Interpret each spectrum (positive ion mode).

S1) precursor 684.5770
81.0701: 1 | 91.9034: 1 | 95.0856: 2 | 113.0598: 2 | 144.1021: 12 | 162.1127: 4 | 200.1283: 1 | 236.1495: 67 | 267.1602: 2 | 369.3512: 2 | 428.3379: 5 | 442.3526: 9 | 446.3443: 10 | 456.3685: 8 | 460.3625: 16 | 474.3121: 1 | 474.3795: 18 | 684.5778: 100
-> [M+H]+ of DGTS 30:0, C40H77NO7 (rule-based lipid annotation). Retention time: 11.6 min.
Peaks: 144.1021 = C7H14NO2+ | 162.1127 = C7H16NO3+ | 236.1495 = C10H22NO5+ | 428.3379 = C24H46NO5+ | 442.3526 = C25H48NO5+ | 456.3685 = C26H50NO5+ | 460.3625 = C25H50NO6+ | 474.3795 = C26H52NO6+ | 684.5778 = precursor

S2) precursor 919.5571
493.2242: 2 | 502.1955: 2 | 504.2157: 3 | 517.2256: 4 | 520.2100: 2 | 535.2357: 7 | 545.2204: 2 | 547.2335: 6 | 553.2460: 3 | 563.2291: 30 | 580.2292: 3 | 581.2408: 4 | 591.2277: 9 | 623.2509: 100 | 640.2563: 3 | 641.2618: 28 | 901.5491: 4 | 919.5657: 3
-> Ion C55H75N4O8+, likely [M+H]+ of C55H74N4O8; structure open. Class: Tetrapyrroles and derivatives. Retention time: 11.6 min.
Peaks: 535.2357 = C32H31N4O4+ | 563.2291 = C33H31N4O5+ | 623.2509 = C35H35N4O7+ | 641.2618 = C35H37N4O8+ | 901.5491 = C55H73N4O7+ loss of H2O | 919.5657 = precursor

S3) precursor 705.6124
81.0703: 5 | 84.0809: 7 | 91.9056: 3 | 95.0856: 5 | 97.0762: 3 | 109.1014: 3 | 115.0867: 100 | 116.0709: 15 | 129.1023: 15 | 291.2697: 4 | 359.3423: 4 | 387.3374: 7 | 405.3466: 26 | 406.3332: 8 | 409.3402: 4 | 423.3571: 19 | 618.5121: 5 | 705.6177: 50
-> Ion C43H81N2O5+, likely [M+H]+ of C43H80N2O5; structure open. Retention time: 11.6 min.
Possible structures for C43H80N2O5 [M+H]+ (probability): 19% CCCCCCCCC=CCCCCCCCC(=O)OC(CCCCCCCC=CCCCCCCCC)CC(=O)NC(CCCN)C(=O)O (in silico) | 6% CCCCCCCCC=CCCCCCCCC(=O)OC(C=CCCCCCCCC)CCCCCCCCC(=O)NC(CCCN)C(=O)O | 75% something else
Peaks: 81.0703 = C6H9+ | 84.0809 = C5H10N+ | 95.0856 = C7H11+ | 115.0867 = C5H11N2O+ | 116.0709 = C5H10NO2+ | 129.1023 = C6H13N2O+ | 387.3374 = C25H43N2O+ | 405.3466 = C25H45N2O2+ | 406.3332 = C25H44NO3+ | 423.3571 = C25H47N2O3+ | 618.5121 = C38H68NO5+ loss of C5H13N | 705.6177 = precursor

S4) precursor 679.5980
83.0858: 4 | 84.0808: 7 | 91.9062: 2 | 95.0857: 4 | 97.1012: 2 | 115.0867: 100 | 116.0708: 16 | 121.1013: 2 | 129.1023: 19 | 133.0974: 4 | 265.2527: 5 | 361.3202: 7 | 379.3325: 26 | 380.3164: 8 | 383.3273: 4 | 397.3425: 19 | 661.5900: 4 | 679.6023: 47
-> Ion C41H79N2O5+, likely [M+H]+ of C41H78N2O5; structure open. Class: Carboxylic acids and derivatives. Retention time: 11.7 min.
Possible structures for C41H78N2O5 [M+H]+ (probability): 10% CCCCCCCCC=CCCCCCCCC(=O)OC(CCCCCCCCCCCCCCC)CC(=O)NC(CCCN)C(=O)O (in silico) | 10% CCCCCCCCC=CCCCCCCCC(=O)OC(CCCCCCCCC)CCCCCCCC(=O)NC(CCCN)C(=O)O | 80% something else
Peaks: 84.0808 = C5H10N+ | 95.0857 = C7H11+ | 115.0867 = C5H11N2O+ | 116.0708 = C5H10NO2+ | 129.1023 = C6H13N2O+ | 265.2527 = C18H33O+ | 379.3325 = C23H43N2O2+ | 380.3164 = C23H42NO3+ | 397.3425 = C23H45N2O3+ | 661.5900 = C41H77N2O4+ loss of H2O | 679.6023 = precursor

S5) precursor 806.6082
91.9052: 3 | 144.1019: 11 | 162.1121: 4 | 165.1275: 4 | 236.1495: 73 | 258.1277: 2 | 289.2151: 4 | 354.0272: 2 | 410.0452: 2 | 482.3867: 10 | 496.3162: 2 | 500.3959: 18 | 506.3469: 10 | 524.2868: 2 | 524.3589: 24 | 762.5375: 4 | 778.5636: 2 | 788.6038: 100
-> No annotation. Retention time: 11.7 min.

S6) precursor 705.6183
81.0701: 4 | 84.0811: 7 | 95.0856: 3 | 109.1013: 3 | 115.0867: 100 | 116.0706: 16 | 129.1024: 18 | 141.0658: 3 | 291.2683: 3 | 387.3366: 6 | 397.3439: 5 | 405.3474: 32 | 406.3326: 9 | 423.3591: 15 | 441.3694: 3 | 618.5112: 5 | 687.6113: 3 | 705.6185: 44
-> Ion C43H81N2O5+, likely [M+H]+ of C43H80N2O5; structure open. Class: Carboxylic acids and derivatives. Retention time: 11.7 min.
Possible structures for C43H80N2O5 [M+H]+ (probability): 19% CCCCCCCCC=CCCCCCCCC(=O)OC(CCCCCCCC=CCCCCCCCC)CC(=O)NC(CCCN)C(=O)O (in silico) | 6% CCCCCCCCC=CCCCCCCCC(=O)OC(C=CCCCCCCCC)CCCCCCCCC(=O)NC(CCCN)C(=O)O | 75% something else
Peaks: 84.0811 = C5H10N+ | 115.0867 = C5H11N2O+ | 116.0706 = C5H10NO2+ | 129.1024 = C6H13N2O+ | 387.3366 = C25H43N2O+ | 397.3439 = C23H45N2O3+ | 405.3474 = C25H45N2O2+ | 406.3326 = C25H44NO3+ | 423.3591 = C25H47N2O3+ | 618.5112 = C38H68NO5+ loss of C5H13N | 705.6185 = precursor

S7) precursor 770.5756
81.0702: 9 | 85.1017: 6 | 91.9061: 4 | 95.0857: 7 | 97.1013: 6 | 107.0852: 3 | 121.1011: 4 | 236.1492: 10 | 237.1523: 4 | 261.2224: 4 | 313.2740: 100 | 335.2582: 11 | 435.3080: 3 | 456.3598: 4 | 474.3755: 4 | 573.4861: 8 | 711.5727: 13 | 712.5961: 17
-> MGDG 16:0_18:3, C43H76O10, [M+NH4]+; monogalactosyldiacylglycerol by its class-specific fragments. Retention time: 11.7 min.
Peaks: 81.0702 = C6H9+ | 85.1017 = C6H13+ | 95.0857 = C7H11+ | 97.1013 = C7H13+ | 121.1011 = C9H13+ | 236.1492 = C10H22NO5+ | 313.2740 = C19H37O3+ | 335.2582 = C21H35O3+ | 573.4861 = C37H65O4+

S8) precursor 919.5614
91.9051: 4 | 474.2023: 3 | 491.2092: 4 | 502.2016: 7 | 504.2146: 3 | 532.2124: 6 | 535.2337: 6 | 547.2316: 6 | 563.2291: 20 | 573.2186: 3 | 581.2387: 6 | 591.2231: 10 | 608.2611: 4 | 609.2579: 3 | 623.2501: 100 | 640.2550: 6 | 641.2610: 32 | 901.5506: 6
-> Ion C55H75N4O8+, likely [M+H]+ of C55H74N4O8; structure open. Class: Tetrapyrroles and derivatives. Retention time: 11.7 min.
Peaks: 502.2016 = C33H28NO4+ | 532.2124 = C34H30NO5+ | 563.2291 = C33H31N4O5+ | 581.2387 = C33H33N4O6+ | 591.2231 = C34H31N4O6+ | 623.2501 = C35H35N4O7+ | 641.2610 = C35H37N4O8+ | 901.5506 = C55H73N4O7+ loss of H2O

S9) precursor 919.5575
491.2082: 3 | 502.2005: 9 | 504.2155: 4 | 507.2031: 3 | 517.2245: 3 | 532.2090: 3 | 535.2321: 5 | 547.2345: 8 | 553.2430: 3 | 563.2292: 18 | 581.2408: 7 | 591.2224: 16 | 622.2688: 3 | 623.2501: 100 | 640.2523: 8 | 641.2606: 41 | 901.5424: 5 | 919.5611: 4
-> Ion C55H75N4O8+, likely [M+H]+ of C55H74N4O8; structure open. Class: Tetrapyrroles and derivatives. Retention time: 11.7 min.
Peaks: 535.2321 = C31H35O8+ | 563.2292 = C33H31N4O5+ | 581.2408 = C33H33N4O6+ | 591.2224 = C34H31N4O6+ | 623.2501 = C35H35N4O7+ | 641.2606 = C35H37N4O8+ | 919.5611 = precursor

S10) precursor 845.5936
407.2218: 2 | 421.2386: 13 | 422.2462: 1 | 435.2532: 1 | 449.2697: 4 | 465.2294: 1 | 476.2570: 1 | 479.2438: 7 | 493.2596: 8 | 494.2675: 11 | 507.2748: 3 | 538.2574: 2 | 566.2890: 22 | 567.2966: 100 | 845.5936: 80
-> No annotation. Retention time: 11.7 min.

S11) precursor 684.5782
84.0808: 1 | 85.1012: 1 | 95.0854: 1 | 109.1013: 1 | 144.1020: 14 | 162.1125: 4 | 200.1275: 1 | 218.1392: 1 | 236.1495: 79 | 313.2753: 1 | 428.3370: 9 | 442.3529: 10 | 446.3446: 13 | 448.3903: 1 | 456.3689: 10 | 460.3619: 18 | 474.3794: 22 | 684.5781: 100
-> Lipid: DGTS 30:0 (C40H77NO7, [M+H]+). Retention time: 11.7 min.
Peaks: 144.1020 = C7H14NO2+ | 162.1125 = C7H16NO3+ | 236.1495 = C10H22NO5+ | 428.3370 = C24H46NO5+ | 442.3529 = C25H48NO5+ | 456.3689 = C26H50NO5+ | 474.3794 = C26H52NO6+ | 684.5781 = precursor

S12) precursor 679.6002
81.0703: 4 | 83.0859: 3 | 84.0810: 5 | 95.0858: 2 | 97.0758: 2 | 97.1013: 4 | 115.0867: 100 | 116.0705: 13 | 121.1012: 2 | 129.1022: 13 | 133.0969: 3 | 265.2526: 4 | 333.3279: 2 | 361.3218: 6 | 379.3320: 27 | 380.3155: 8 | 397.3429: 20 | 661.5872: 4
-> Ion C41H79N2O5+, likely [M+H]+ of C41H78N2O5; structure open. Class: Carboxylic acids and derivatives. Retention time: 11.7 min.
Possible structures for C41H78N2O5 [M+H]+ (probability): 10% CCCCCCCCC=CCCCCCCCC(=O)OC(CCCCCCCCCCCCCCC)CC(=O)NC(CCCN)C(=O)O (in silico) | 10% CCCCCCCCC=CCCCCCCCC(=O)OC(CCCCCCCCC)CCCCCCCC(=O)NC(CCCN)C(=O)O | 80% something else
Peaks: 84.0810 = C5H10N+ | 115.0867 = C5H11N2O+ | 116.0705 = C5H10NO2+ | 129.1022 = C6H13N2O+ | 265.2526 = C18H33O+ | 361.3218 = C23H41N2O+ | 379.3320 = C23H43N2O2+ | 380.3155 = C23H42NO3+ | 397.3429 = C23H45N2O3+

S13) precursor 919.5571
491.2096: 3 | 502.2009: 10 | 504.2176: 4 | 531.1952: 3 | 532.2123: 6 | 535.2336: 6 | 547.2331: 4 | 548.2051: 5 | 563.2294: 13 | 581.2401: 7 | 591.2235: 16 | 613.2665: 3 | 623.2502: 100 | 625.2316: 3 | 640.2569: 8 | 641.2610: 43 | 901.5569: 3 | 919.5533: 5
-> Ion C55H75N4O8+, likely [M+H]+ of C55H74N4O8; structure open. Class: Tetrapyrroles and derivatives. Retention time: 11.8 min.
Peaks: 502.2009 = C33H28NO4+ | 504.2176 = C33H30NO4+ | 532.2123 = C34H30NO5+ | 548.2051 = C29H30N3O8+ | 563.2294 = C33H31N4O5+ | 581.2401 = C33H33N4O6+ | 591.2235 = C34H31N4O6+ | 623.2502 = C35H35N4O7+ | 641.2610 = C35H37N4O8+ | 919.5533 = precursor

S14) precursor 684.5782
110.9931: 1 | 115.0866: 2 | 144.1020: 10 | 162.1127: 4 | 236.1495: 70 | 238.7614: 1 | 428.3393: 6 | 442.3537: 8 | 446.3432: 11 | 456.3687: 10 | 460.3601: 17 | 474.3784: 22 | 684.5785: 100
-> Fragments are those of a DGTS or DGTA betaine lipid. Mass fits DGTS 30:0, C40H77NO7, as [M+H]+. Retention time: 11.8 min.
Peaks: 144.1020 = C7H14NO2+ | 162.1127 = C7H16NO3+ | 236.1495 = C10H22NO5+ | 442.3537 = C25H48NO5+ | 456.3687 = C26H50NO5+ | 474.3784 = C26H52NO6+ | 684.5785 = precursor

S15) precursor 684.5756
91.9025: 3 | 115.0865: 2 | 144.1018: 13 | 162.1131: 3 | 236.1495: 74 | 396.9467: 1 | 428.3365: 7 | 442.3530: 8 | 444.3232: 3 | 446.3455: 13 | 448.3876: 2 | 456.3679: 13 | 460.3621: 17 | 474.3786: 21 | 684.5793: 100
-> DGTS or DGTA betaine lipid; DGTS 30:0; C40H77NO7; [M+H]+. Retention time: 11.8 min.
Peaks: 144.1018 = C7H14NO2+ | 236.1495 = C10H22NO5+ | 428.3365 = C24H46NO5+ | 442.3530 = C25H48NO5+ | 456.3679 = C26H50NO5+ | 460.3621 = C25H50NO6+ | 474.3786 = C26H52NO6+ | 684.5793 = precursor

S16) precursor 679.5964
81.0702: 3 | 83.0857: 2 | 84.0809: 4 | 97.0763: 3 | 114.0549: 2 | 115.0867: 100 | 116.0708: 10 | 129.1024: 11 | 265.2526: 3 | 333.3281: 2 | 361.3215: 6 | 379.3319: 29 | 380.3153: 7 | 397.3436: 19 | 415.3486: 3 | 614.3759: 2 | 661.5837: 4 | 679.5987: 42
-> Ion C41H79N2O5+, likely [M+H]+ of C41H78N2O5; structure open. Class: Carboxylic acids and derivatives. Retention time: 11.8 min.
Possible structures for C41H78N2O5 [M+H]+ (probability): 10% CCCCCCCCC=CCCCCCCCC(=O)OC(CCCCCCCCCCCCCCC)CC(=O)NC(CCCN)C(=O)O (in silico) | 10% CCCCCCCCC=CCCCCCCCC(=O)OC(CCCCCCCCC)CCCCCCCC(=O)NC(CCCN)C(=O)O | 80% something else
Peaks: 115.0867 = C5H11N2O+ | 116.0708 = C5H10NO2+ | 129.1024 = C6H13N2O+ | 361.3215 = C23H41N2O+ | 379.3319 = C23H43N2O2+ | 380.3153 = C23H42NO3+ | 397.3436 = C23H45N2O3+ | 679.5987 = precursor

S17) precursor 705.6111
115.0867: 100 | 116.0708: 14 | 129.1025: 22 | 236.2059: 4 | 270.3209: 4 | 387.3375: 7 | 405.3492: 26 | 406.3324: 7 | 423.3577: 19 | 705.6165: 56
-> Ion C43H81N2O5+, likely [M+H]+ of C43H80N2O5; structure open. Class: Carboxylic acids and derivatives. Retention time: 11.9 min.
Possible structures for C43H80N2O5 [M+H]+ (probability): 19% CCCCCCCCC=CCCCCCCCC(=O)OC(CCCCCCCC=CCCCCCCCC)CC(=O)NC(CCCN)C(=O)O (in silico) | 6% CCCCCCCCC=CCCCCCCCC(=O)OC(C=CCCCCCCCC)CCCCCCCCC(=O)NC(CCCN)C(=O)O | 75% something else
Peaks: 115.0867 = C5H11N2O+ | 116.0708 = C5H10NO2+ | 129.1025 = C6H13N2O+ | 387.3375 = C25H43N2O+ | 405.3492 = C25H45N2O2+ | 406.3324 = C25H44NO3+ | 423.3577 = C25H47N2O3+ | 705.6165 = precursor

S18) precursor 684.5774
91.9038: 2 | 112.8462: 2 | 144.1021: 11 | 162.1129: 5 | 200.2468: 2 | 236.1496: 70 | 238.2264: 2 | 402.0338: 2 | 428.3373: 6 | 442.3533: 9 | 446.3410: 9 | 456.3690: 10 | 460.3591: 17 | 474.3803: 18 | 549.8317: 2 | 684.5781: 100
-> Level 3: DGTS 30:0 | C40H77NO7 | [M+H]+. Only the total of carbons and double bonds is known. Retention time: 11.9 min.
Peaks: 144.1021 = C7H14NO2+ | 162.1129 = C7H16NO3+ | 236.1496 = C10H22NO5+ | 428.3373 = C24H46NO5+ | 442.3533 = C25H48NO5+ | 456.3690 = C26H50NO5+ | 474.3803 = C26H52NO6+ | 684.5781 = precursor

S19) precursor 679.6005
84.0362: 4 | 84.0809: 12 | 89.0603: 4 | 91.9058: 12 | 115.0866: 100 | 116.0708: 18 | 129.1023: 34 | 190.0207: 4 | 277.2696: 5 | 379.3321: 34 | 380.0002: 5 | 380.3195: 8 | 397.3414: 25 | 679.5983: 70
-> Ion C41H79N2O5+, likely [M+H]+ of C41H78N2O5; structure open. Class: Carboxylic acids and derivatives. Retention time: 11.9 min.
Possible structures for C41H78N2O5 [M+H]+ (probability): 10% CCCCCCCCC=CCCCCCCCC(=O)OC(CCCCCCCCCCCCCCC)CC(=O)NC(CCCN)C(=O)O (in silico) | 10% CCCCCCCCC=CCCCCCCCC(=O)OC(CCCCCCCCC)CCCCCCCC(=O)NC(CCCN)C(=O)O | 80% something else
Peaks: 84.0809 = C5H10N+ | 115.0866 = C5H11N2O+ | 116.0708 = C5H10NO2+ | 129.1023 = C6H13N2O+ | 379.3321 = C23H43N2O2+ | 397.3414 = C23H45N2O3+ | 679.5983 = precursor

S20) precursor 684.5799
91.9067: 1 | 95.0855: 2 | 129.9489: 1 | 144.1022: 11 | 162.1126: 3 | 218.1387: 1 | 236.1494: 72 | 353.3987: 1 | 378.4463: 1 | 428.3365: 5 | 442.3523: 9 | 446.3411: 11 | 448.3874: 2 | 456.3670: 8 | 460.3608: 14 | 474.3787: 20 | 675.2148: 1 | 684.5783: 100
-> DGTS or DGTA betaine lipid; DGTS 30:0; C40H77NO7; [M+H]+. Retention time: 11.9 min.
Peaks: 144.1022 = C7H14NO2+ | 236.1494 = C10H22NO5+ | 428.3365 = C24H46NO5+ | 442.3523 = C25H48NO5+ | 474.3787 = C26H52NO6+ | 684.5783 = precursor

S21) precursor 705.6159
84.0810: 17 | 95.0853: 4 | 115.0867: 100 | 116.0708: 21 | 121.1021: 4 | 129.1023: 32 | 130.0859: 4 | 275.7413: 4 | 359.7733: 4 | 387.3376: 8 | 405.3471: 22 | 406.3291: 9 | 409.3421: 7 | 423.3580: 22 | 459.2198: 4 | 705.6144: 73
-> Ion C43H81N2O5+, likely [M+H]+ of C43H80N2O5; structure open. Class: Carboxylic acids and derivatives. Retention time: 11.9 min.
Possible structures for C43H80N2O5 [M+H]+ (probability): 19% CCCCCCCCC=CCCCCCCCC(=O)OC(CCCCCCCC=CCCCCCCCC)CC(=O)NC(CCCN)C(=O)O (in silico) | 6% CCCCCCCCC=CCCCCCCCC(=O)OC(C=CCCCCCCCC)CCCCCCCCC(=O)NC(CCCN)C(=O)O | 75% something else
Peaks: 84.0810 = C5H10N+ | 95.0853 = C7H11+ | 115.0867 = C5H11N2O+ | 116.0708 = C5H10NO2+ | 121.1021 = C9H13+ | 129.1023 = C6H13N2O+ | 387.3376 = C25H43N2O+ | 405.3471 = C25H45N2O2+ | 409.3421 = C24H45N2O3+ | 423.3580 = C25H47N2O3+ | 705.6144 = precursor

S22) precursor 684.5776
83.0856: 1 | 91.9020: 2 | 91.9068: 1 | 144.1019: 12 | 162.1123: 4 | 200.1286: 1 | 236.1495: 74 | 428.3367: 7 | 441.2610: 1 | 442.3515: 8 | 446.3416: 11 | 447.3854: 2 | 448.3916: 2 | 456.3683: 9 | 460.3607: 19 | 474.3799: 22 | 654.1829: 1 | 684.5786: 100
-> Fragments are those of a DGTS or DGTA betaine lipid. Mass fits DGTS 30:0, C40H77NO7, as [M+H]+. Retention time: 12.0 min.
Peaks: 144.1019 = C7H14NO2+ | 162.1123 = C7H16NO3+ | 236.1495 = C10H22NO5+ | 428.3367 = C24H46NO5+ | 442.3515 = C25H48NO5+ | 456.3683 = C26H50NO5+ | 474.3799 = C26H52NO6+ | 684.5786 = precursor

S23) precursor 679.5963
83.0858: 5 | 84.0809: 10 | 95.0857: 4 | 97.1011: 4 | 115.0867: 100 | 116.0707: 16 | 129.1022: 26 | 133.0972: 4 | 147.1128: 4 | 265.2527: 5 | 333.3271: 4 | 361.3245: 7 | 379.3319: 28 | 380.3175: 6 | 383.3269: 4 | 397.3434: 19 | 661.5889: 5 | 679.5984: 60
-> Ion C41H79N2O5+, likely [M+H]+ of C41H78N2O5; structure open. Class: Carboxylic acids and derivatives. Retention time: 12.0 min.
Possible structures for C41H78N2O5 [M+H]+ (probability): 10% CCCCCCCCC=CCCCCCCCC(=O)OC(CCCCCCCCCCCCCCC)CC(=O)NC(CCCN)C(=O)O (in silico) | 10% CCCCCCCCC=CCCCCCCCC(=O)OC(CCCCCCCCC)CCCCCCCC(=O)NC(CCCN)C(=O)O | 80% something else
Peaks: 83.0858 = C6H11+ | 84.0809 = C5H10N+ | 97.1011 = C7H13+ | 115.0867 = C5H11N2O+ | 116.0707 = C5H10NO2+ | 129.1022 = C6H13N2O+ | 265.2527 = C18H33O+ | 333.3271 = C22H41N2+ | 379.3319 = C23H43N2O2+ | 380.3175 = C23H42NO3+ | 383.3269 = C22H43N2O3+ | 397.3434 = C23H45N2O3+ | 661.5889 = C41H77N2O4+ loss of H2O | 679.5984 = precursor

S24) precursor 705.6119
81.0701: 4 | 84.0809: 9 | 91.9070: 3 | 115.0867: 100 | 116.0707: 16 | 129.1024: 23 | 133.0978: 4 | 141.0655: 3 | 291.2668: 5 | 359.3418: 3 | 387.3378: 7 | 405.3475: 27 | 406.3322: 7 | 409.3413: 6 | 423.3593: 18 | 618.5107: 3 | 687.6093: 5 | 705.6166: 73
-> Ion C43H81N2O5+, likely [M+H]+ of C43H80N2O5; structure open. Retention time: 12.0 min.
Possible structures for C43H80N2O5 [M+H]+ (probability): 19% CCCCCCCCC=CCCCCCCCC(=O)OC(CCCCCCCC=CCCCCCCCC)CC(=O)NC(CCCN)C(=O)O (in silico) | 6% CCCCCCCCC=CCCCCCCCC(=O)OC(C=CCCCCCCCC)CCCCCCCCC(=O)NC(CCCN)C(=O)O | 75% something else
Peaks: 84.0809 = C5H10N+ | 115.0867 = C5H11N2O+ | 116.0707 = C5H10NO2+ | 129.1024 = C6H13N2O+ | 133.0978 = C5H13N2O2+ | 387.3378 = C25H43N2O+ | 405.3475 = C25H45N2O2+ | 406.3322 = C25H44NO3+ | 423.3593 = C25H47N2O3+ | 705.6166 = precursor

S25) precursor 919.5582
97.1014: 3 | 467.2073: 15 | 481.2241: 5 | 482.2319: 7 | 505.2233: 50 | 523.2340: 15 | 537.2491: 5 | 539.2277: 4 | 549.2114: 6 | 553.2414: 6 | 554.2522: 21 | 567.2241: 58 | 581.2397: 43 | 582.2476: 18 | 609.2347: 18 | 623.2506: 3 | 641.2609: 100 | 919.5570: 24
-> Ion C55H75N4O8+, likely [M+H]+ of C55H74N4O8; structure open. Class: Tetrapyrroles and derivatives. Retention time: 12.0 min.
Peaks: 567.2241 = C32H31N4O6+ | 581.2397 = C33H33N4O6+ | 609.2347 = C34H33N4O7+ | 641.2609 = C35H37N4O8+ | 919.5570 = precursor

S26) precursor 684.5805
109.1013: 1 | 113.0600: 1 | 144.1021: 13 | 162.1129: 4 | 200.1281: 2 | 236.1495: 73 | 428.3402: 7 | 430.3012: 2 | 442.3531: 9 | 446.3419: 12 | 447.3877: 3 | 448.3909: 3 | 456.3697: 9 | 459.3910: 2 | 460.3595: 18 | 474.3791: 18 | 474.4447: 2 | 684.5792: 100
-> Lipid: DGTS 30:0 (C40H77NO7, [M+H]+). Retention time: 12.0 min.
Peaks: 144.1021 = C7H14NO2+ | 162.1129 = C7H16NO3+ | 236.1495 = C10H22NO5+ | 442.3531 = C25H48NO5+ | 456.3697 = C26H50NO5+ | 474.3791 = C26H52NO6+ | 684.5792 = precursor

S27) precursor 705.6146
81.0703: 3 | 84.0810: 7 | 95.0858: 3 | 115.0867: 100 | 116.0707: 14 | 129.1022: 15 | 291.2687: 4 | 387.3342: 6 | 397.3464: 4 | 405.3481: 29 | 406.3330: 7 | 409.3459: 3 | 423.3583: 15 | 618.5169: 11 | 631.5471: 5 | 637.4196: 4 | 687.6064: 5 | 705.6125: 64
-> Ion C43H81N2O5+, likely [M+H]+ of C43H80N2O5; structure open. Class: Carboxylic acids and derivatives. Retention time: 12.0 min.
Possible structures for C43H80N2O5 [M+H]+ (probability): 19% CCCCCCCCC=CCCCCCCCC(=O)OC(CCCCCCCC=CCCCCCCCC)CC(=O)NC(CCCN)C(=O)O (in silico) | 6% CCCCCCCCC=CCCCCCCCC(=O)OC(C=CCCCCCCCC)CCCCCCCCC(=O)NC(CCCN)C(=O)O | 75% something else
Peaks: 84.0810 = C5H10N+ | 115.0867 = C5H11N2O+ | 116.0707 = C5H10NO2+ | 129.1022 = C6H13N2O+ | 291.2687 = C20H35O+ | 405.3481 = C25H45N2O2+ | 406.3330 = C25H44NO3+ | 423.3583 = C25H47N2O3+ | 687.6064 = C43H79N2O4+ loss of H2O | 705.6125 = precursor

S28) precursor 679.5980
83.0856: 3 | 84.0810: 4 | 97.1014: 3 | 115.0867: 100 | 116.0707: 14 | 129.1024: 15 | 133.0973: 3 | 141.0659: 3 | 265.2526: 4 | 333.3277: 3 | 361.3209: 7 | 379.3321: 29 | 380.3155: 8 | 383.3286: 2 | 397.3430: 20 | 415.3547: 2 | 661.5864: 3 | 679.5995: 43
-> Ion C41H79N2O5+, likely [M+H]+ of C41H78N2O5; structure open. Class: Carboxylic acids and derivatives. Retention time: 12.1 min.
Possible structures for C41H78N2O5 [M+H]+ (probability): 10% CCCCCCCCC=CCCCCCCCC(=O)OC(CCCCCCCCCCCCCCC)CC(=O)NC(CCCN)C(=O)O (in silico) | 10% CCCCCCCCC=CCCCCCCCC(=O)OC(CCCCCCCCC)CCCCCCCC(=O)NC(CCCN)C(=O)O | 80% something else
Peaks: 84.0810 = C5H10N+ | 115.0867 = C5H11N2O+ | 116.0707 = C5H10NO2+ | 129.1024 = C6H13N2O+ | 265.2526 = C18H33O+ | 361.3209 = C23H41N2O+ | 379.3321 = C23H43N2O2+ | 380.3155 = C23H42NO3+ | 397.3430 = C23H45N2O3+ | 679.5995 = precursor

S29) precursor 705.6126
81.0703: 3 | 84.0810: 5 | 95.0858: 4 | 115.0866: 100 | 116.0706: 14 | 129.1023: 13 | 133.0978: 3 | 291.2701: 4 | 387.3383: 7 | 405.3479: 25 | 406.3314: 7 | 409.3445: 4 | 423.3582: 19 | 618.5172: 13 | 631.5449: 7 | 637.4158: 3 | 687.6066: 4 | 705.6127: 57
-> Ion C43H81N2O5+, likely [M+H]+ of C43H80N2O5; structure open. Retention time: 12.1 min.
Possible structures for C43H80N2O5 [M+H]+ (probability): 19% CCCCCCCCC=CCCCCCCCC(=O)OC(CCCCCCCC=CCCCCCCCC)CC(=O)NC(CCCN)C(=O)O (in silico) | 6% CCCCCCCCC=CCCCCCCCC(=O)OC(C=CCCCCCCCC)CCCCCCCCC(=O)NC(CCCN)C(=O)O | 75% something else
Peaks: 84.0810 = C5H10N+ | 115.0866 = C5H11N2O+ | 116.0706 = C5H10NO2+ | 129.1023 = C6H13N2O+ | 387.3383 = C25H43N2O+ | 405.3479 = C25H45N2O2+ | 406.3314 = C25H44NO3+ | 423.3582 = C25H47N2O3+ | 705.6127 = precursor

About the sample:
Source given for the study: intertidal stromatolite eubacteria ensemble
Mass spectrometer: Q Exactive
Preparation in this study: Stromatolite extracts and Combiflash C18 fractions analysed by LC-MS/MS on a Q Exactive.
This injection: material: stromatolite; flag: 7; setting: intertidal pool
Project: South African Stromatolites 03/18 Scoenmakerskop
